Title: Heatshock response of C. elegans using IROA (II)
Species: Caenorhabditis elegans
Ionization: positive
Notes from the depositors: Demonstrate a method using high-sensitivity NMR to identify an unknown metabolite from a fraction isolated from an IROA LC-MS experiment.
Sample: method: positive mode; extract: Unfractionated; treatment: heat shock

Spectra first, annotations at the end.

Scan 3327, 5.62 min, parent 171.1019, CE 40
**++++ (50-100%)** 83.0855 [C6H11+ (loss of C3H4O3)],97.1012 [C7H13+ (loss of C2H2O3)],107.0856 [C8H11+ (loss of CH2O2 + H2O)],122.0193,125.0962 [C8H13O+ (loss of CH2O2)],150.0142
**+++ (20-50%)** 79.0543 [C6H7+ (loss of C3H8O3)],81.0699 [C6H9+ (loss of C3H6O3)],124.1123,128.9508
Scan 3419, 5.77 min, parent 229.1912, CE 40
**++++ (50-100%)** 97.0648 [C6H9O+],100.1121 [C6H14N+],173.1649 [C9H21N2O+ (loss of C3H4O)]
**+++ (20-50%)** 76.0943,152.1256,156.1384 [C9H18NO+ (loss of C3H7NO)],169.1058,175.1119,193.1223
**++ (5-20%)** 128.1076 [C7H14NO+]
Scan 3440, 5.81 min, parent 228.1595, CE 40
**++++ (50-100%)** 97.0648 [C6H9O+]
**+++ (20-50%)** 175.1118 [C12H15O+ (loss of 2 H2O + NH3)],193.1224 [C12H17O2+ (loss of H2O + NH3)]
**++ (5-20%)** 81.0699 [C6H9+],126.0914,133.1011 [C10H13+ (loss of C2H9NO3)],147.1167 [C11H15+ (loss of CH7NO3)],149.0961 [C10H13O+ (loss of C2H9NO2)],165.1273 [C11H17O+ (loss of CH5NO2)],169.1058
Scan 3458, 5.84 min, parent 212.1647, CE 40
**++++ (50-100%)** 97.0649 [C6H9O+],119.0605
**+++ (20-50%)** 94.0652 [C6H8N+]
**++ (5-20%)** 67.0544 [C5H7+],71.0492 [C4H7O+],93.0700 [C7H9+],107.0856 [C8H11+],109.1013 [C8H13+],195.0918,195.1381 [C12H19O2+ (loss of NH3)]
Scan 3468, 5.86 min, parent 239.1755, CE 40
**++++ (50-100%)** 72.0808 [C4H10N+]
**+++ (20-50%)** 73.0841,108.0808 [C7H10N+],162.1277 [C11H16N+ (loss of C2H7NO2)],168.1018 [C9H14NO2+ (loss of C4H9N)]
**++ (5-20%)** 74.0875,150.0914 [C9H12NO+ (loss of C4H11NO)],163.1311,222.1488 [C13H20NO2+ (loss of NH3)],239.1752 [C13H23N2O2+ precursor]
Scan 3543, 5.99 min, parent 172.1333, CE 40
**++++ (50-100%)** 67.0544 [C5H7+],109.1013 [C8H13+ (loss of CH5NO2)]
**+++ (20-50%)** 122.0193,150.0143
**++ (5-20%)** 72.0445,81.0700 [C6H9+ (loss of C3H9NO2)],83.0856 [C6H11+ (loss of C3H7NO2)],110.1046,127.1043,132.0036
Scan 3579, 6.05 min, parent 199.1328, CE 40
**++++ (50-100%)** 121.1012 [C9H13+ (loss of C2H6O3)],123.0804 [C8H11O+ (loss of C3H8O2)]
**+++ (20-50%)** 93.0699 [C7H9+],95.0855 [C7H11+],97.0648 [C6H9O+],110.0713,119.0856 [C9H11+ (loss of C2H8O3)],127.0679,128.9507,199.1357
Scan 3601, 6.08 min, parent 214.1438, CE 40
**++++ (50-100%)** 133.1012 [C10H13+ (loss of CH7NO3)]
**+++ (20-50%)** 94.0652 [C6H8N+],109.1012 [C8H13+],119.0605,127.1043,151.1118 [C10H15O+ (loss of CH5NO2)],161.0961 [C11H13O+ (loss of 2 H2O + NH3)],212.1182
**++ (5-20%)** 121.0873,179.1067 [C11H15O2+ (loss of H2O + NH3)]
Scan 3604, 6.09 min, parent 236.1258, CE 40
**++++ (50-100%)** 73.0648 [C4H9O+],236.1256 [C11H19NNaO3+ precursor]
**+++ (20-50%)** 125.9641
**++ (5-20%)** 57.0702 [C4H9+],83.9298,118.9431,131.9507,154.9666,172.9773,179.1066 [C11H15O2+ (loss of H4NNaO)]
Scan 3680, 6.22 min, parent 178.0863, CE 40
**++++ (50-100%)** 87.0441 [C4H7O2+ (loss of C6H5N)],119.0491 [C8H7O+ (loss of C2H5NO)],178.0863 [C10H12NO2+ precursor]
**+++ (20-50%)** 56.9651
**++ (5-20%)** 91.0542 [C7H7+ (loss of C3H5NO2)],95.0855 [C7H11+ (loss of C3HNO2)],97.9914,120.0807 [C8H10N+ (loss of C2H2O2)],155.9747,164.0401
Scan 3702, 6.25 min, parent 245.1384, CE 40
**++++ (50-100%)** 97.1012 [C7H13+],125.0961 [C8H13O+]
**+++ (20-50%)** 83.0855 [C6H11+],107.0855 [C8H11+]
**++ (5-20%)** 57.0338,67.0543 [C5H7+],79.0542 [C6H7+],81.0699 [C6H9+],189.1121 [C9H17O4+ (loss of C3H4O)],225.0907
Scan 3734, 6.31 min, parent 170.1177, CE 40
**++++ (50-100%)** 125.0963 [C8H13O+ (loss of CH3NO)],153.0911 [C9H13O2+ (loss of NH3)]
**+++ (20-50%)** 89.0710,111.0806 [C7H11O+ (loss of C2H5NO)]
**++ (5-20%)** 72.0445 [C3H6NO+ (loss of C6H10O)],83.0856 [C6H11+ (loss of C3H5NO2)],88.9527,93.0700 [C7H9+ (loss of C2H7NO2)],107.0856 [C8H11+ (loss of CH5NO2)],128.9509

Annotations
3327 (171.1019): Composition C9H15O3+; not identified further.
3419 (229.1912): Composition C12H25N2O2+; not identified further. Another ion of the same compound would help confirm this.
3440 (228.1595): Ion C12H22NO3+, likely [M+NH4]+ of C12H18O3; structure open.
3458 (212.1647): Composition C12H22NO2+; not identified further.
3468 (239.1755): Ion C13H23N2O2+, likely [M+H]+ of C13H22N2O2; structure open.
3543 (172.1333): Ion C9H18NO2+, likely [M+NH4]+ of C9H14O2; structure open.
3579 (199.1328): Composition C11H19O3+; not identified further.
3601 (214.1438): Composition C11H20NO3+; not identified further.
Candidates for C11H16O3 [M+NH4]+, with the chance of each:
0.25 Loliolide, CC1(C)CC(O)CC2(C)OC(=O)C=C12
0.75 not listed
3604 (236.1258): Composition C11H19NNaO3+; not identified further. Another ion of the same compound would help confirm this.
3680 (178.0863): Composition C10H12NO2+; not identified further.
3702 (245.1384): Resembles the [M+H]+ spectrum of Azelaic acid (O=C(O)CCCCCCCC(=O)O, m/z 189.1121); the precursor differs by +C3H4O. That gives C12H20O5 ([M+H]+). The link is tentative.
3734 (170.1177): Composition C9H16NO2+; not identified further.
